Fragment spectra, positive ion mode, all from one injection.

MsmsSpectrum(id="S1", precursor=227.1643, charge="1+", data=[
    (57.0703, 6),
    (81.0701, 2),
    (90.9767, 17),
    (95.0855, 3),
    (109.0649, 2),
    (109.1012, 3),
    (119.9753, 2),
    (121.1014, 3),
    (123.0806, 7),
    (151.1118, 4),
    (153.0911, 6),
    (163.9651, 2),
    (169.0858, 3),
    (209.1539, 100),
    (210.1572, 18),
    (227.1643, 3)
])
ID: The ion is C13H23O3+. RT = 224 s.
Peak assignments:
- m/z 57.0703 C4H9+
- m/z 123.0806 C8H11O+
- m/z 153.0911 C9H13O2+ (loss of C4H10O)
- m/z 209.1539 C13H21O2+ (loss of H2O)
- m/z 227.1643 C13H23O3+ precursor

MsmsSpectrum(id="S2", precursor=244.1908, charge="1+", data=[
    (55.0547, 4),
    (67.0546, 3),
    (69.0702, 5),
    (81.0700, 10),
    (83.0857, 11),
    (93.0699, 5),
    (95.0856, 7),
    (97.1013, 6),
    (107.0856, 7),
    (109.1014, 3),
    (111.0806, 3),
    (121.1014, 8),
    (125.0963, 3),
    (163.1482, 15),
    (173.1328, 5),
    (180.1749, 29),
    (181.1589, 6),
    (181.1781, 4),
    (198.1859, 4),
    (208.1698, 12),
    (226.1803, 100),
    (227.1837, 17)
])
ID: Likely formula C13H25NO3 ([M+H]+, ion C13H26NO3+). RT = 229 s.
Peak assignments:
- m/z 69.0702 C5H9+
- m/z 81.0700 C6H9+
- m/z 83.0857 C6H11+
- m/z 93.0699 C7H9+
- m/z 95.0856 C7H11+
- m/z 97.1013 C7H13+
- m/z 107.0856 C8H11+
- m/z 121.1014 C9H13+
- m/z 163.1482 C12H19+ (loss of CH7NO3)
- m/z 173.1328 C13H17+ (loss of H9NO3)
- m/z 180.1749 C12H22N+ (loss of CH2O2 + H2O)
- m/z 181.1589 C12H21O+ (loss of CH5NO2)
- m/z 198.1859 C12H24NO+ (loss of CH2O2)
- m/z 208.1698 C13H22NO+ (loss of 2 H2O)
- m/z 226.1803 C13H24NO2+ (loss of H2O)
Ranked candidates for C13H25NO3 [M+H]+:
- 13-amino-13-oxotridecanoic acid, NC(=O)CCCCCCCCCCCC(=O)O (in silico), p=0.21
- something else, p=0.79

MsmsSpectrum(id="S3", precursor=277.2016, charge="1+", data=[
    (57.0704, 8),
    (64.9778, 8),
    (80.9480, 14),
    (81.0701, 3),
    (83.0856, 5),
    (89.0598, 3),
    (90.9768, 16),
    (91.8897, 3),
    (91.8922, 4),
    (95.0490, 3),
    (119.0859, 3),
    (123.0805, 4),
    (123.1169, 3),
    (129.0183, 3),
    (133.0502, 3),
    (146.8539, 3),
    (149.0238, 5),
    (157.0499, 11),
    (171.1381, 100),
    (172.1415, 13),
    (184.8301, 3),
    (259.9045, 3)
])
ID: Likely formula C14H28O5 ([M+H]+, ion C14H29O5+). RT = 246 s.
Peak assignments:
- m/z 57.0704 C4H9+
- m/z 83.0856 C6H11+
- m/z 171.1381 C10H19O2+
Ranked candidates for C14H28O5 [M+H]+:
- 2-[2-(2-hydroxyethoxy)ethoxy]ethyl octanoate, CCCCCCCC(=O)OCCOCCOCCO, p=0.17
- 2-[2-(2-hydroxyethoxy)ethoxy]ethyl 2-ethylhexanoate, CCCCC(CC)C(=O)OCCOCCOCCO, p=0.11
- 2-[2-(2-hydroxyethoxy)ethoxy]ethyl 2-propylpentanoate, CCCC(CCC)C(=O)OCCOCCOCCO, p=0.07
- something else, p=0.65

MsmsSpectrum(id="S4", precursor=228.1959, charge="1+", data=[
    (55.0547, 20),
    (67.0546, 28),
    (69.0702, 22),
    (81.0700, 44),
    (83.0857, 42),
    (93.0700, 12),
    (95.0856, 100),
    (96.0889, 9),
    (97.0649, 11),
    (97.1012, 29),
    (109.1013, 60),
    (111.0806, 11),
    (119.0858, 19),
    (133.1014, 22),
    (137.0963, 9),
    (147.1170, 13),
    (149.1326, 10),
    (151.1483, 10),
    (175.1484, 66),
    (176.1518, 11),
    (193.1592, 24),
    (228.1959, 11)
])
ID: The ion is C13H26NO2+. RT = 252 s.
Peak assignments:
- m/z 55.0547 C4H7+
- m/z 67.0546 C5H7+
- m/z 69.0702 C5H9+
- m/z 81.0700 C6H9+
- m/z 83.0857 C6H11+
- m/z 93.0700 C7H9+
- m/z 95.0856 C7H11+
- m/z 97.0649 C6H9O+
- m/z 97.1012 C7H13+
- m/z 109.1013 C8H13+
- m/z 111.0806 C7H11O+
- m/z 119.0858 C9H11+
- m/z 133.1014 C10H13+ (loss of C3H13NO2)
- m/z 147.1170 C11H15+ (loss of C2H11NO2)
- m/z 149.1326 C11H17+ (loss of C2H9NO2)
- m/z 151.1483 C11H19+ (loss of C2H7NO2)
- m/z 175.1484 C13H19+ (loss of 2 H2O + NH3)
- m/z 193.1592 C13H21O+ (loss of H2O + NH3)
- m/z 228.1959 C13H26NO2+ precursor

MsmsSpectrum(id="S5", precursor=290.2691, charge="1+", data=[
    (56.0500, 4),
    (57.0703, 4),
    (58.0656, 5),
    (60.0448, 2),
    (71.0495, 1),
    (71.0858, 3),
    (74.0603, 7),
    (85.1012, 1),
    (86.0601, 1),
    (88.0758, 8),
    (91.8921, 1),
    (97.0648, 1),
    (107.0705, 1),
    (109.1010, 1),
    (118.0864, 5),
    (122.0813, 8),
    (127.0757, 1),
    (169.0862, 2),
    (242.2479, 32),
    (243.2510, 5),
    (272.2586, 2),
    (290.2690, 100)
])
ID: The ion is C16H36NO3+. RT = 267 s.
Peak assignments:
- m/z 56.0500 C3H6N+
- m/z 57.0703 C4H9+
- m/z 58.0656 C3H8N+
- m/z 60.0448 C2H6NO+
- m/z 71.0858 C5H11+
- m/z 74.0603 C3H8NO+
- m/z 86.0601 C4H8NO+
- m/z 88.0758 C4H10NO+
- m/z 118.0864 C5H12NO2+
- m/z 122.0813 C4H12NO3+
- m/z 242.2479 C15H32NO+ (loss of CH4O2)
- m/z 272.2586 C16H34NO2+ (loss of H2O)
- m/z 290.2690 C16H36NO3+ precursor

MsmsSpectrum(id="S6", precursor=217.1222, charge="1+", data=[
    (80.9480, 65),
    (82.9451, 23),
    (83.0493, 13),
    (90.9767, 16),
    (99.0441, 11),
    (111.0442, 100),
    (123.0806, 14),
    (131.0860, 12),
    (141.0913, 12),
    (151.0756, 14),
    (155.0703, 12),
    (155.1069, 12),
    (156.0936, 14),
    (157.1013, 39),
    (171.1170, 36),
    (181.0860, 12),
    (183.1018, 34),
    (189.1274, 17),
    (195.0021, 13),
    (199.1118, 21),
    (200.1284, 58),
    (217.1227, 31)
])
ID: The ion is C14H17O2+. RT = 267 s.
Peak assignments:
- m/z 83.0493 C5H7O+
- m/z 99.0441 C5H7O2+
- m/z 111.0442 C6H7O2+
- m/z 123.0806 C8H11O+ (loss of C6H6O)
- m/z 131.0860 C10H11+ (loss of C4H6O2)
- m/z 141.0913 C8H13O2+ (loss of C6H4)
- m/z 151.0756 C9H11O2+ (loss of C5H6)
- m/z 156.0936 C12H12+•
- m/z 157.1013 C12H13+ (loss of C2H4O2)
- m/z 171.1170 C13H15+ (loss of CH2O2)
- m/z 189.1274 C13H17O+ (loss of CO)
- m/z 199.1118 C14H15O+ (loss of H2O)
- m/z 217.1227 C14H17O2+ precursor
Ranked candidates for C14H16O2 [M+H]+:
- Acylfulvene, CC1=CC2=C(C)C3(CC3)C(C)(O)C(=O)C2=C1, p=0.20
- Cc1cc2c(c3c1CC(C)(C)C3)COC2=O, p=0.03
- something else, p=0.77

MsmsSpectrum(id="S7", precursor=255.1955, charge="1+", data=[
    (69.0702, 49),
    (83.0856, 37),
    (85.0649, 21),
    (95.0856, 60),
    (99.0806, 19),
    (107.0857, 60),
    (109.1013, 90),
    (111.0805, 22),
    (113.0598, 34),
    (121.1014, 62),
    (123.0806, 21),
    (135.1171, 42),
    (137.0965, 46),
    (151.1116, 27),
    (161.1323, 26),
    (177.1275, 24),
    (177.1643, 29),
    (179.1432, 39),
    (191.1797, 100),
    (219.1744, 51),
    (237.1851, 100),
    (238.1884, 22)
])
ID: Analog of 1-methyl-4-(6-methylhept-5-en-2-yl)-2,3-dioxabicyclo[2.2.2]oct-5-ene (CC(C)=CCCC(C)C12C=CC(C)(CC1)OO2); mass difference +18.0106, +H2O. 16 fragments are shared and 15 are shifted. That gives C15H27O3+. The link is tentative. RT = 274 s.
Peak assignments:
- m/z 69.0702 C5H9+
- m/z 83.0856 C6H11+
- m/z 85.0649 C5H9O+
- m/z 95.0856 C7H11+
- m/z 99.0806 C6H11O+
- m/z 107.0857 C8H11+
- m/z 109.1013 C8H13+
- m/z 111.0805 C7H11O+
- m/z 113.0598 C6H9O2+
- m/z 121.1014 C9H13+
- m/z 123.0806 C8H11O+
- m/z 135.1171 C10H15+
- m/z 137.0965 C9H13O+
- m/z 151.1116 C10H15O+
- m/z 161.1323 C12H17+ (loss of C3H10O3)
- m/z 177.1275 C12H17O+ (loss of C3H10O2)
- m/z 177.1643 C13H21+ (loss of C2H6O3)
- m/z 179.1432 C12H19O+ (loss of C3H8O2)
- m/z 191.1797 C14H23+ (loss of CH2O2 + H2O)
- m/z 219.1744 C15H23O+ (loss of 2 H2O)
- m/z 237.1851 C15H25O2+ (loss of H2O)

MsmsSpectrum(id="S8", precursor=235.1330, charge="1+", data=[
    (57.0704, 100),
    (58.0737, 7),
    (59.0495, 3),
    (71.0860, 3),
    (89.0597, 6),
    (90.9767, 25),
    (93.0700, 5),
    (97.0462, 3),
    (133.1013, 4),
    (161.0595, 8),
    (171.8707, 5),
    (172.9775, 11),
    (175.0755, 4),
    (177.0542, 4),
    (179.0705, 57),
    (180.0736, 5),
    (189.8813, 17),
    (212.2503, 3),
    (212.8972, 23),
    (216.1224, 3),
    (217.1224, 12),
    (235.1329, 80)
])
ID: Likely formula C14H18O3 ([M+H]+, ion C14H19O3+). RT = 281 s.
Peak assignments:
- m/z 57.0704 C4H9+
- m/z 93.0700 C7H9+
- m/z 161.0595 C10H9O2+ (loss of C4H10O)
- m/z 175.0755 C11H11O2+ (loss of C3H8O)
- m/z 177.0542 C10H9O3+ (loss of C4H10)
- m/z 179.0705 C10H11O3+ (loss of C4H8)
- m/z 217.1224 C14H17O2+ (loss of H2O)
- m/z 235.1329 C14H19O3+ precursor
Ranked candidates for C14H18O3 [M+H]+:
- 7-tert-butyl-5,8-dihydroxy-3,4-dihydro-2H-naphthalen-1-one, CC(C)(C)c1cc(O)c2c(c1O)C(=O)CCC2, p=0.09
- 1-(3-acetyl-5-tert-butyl-2-hydroxyphenyl)ethanone, CC(=O)c1cc(C(C)(C)C)cc(C(C)=O)c1O, p=0.04
- CC(C)(C)c1cc(C(=O)O)c(O)c2c1CCC2, p=0.04
- something else, p=0.83

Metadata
Mass spectrometer: Q Exactive
Study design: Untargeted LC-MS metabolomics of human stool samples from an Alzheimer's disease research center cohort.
Run type: blank
Title: U19 Stanford ADRC Samples
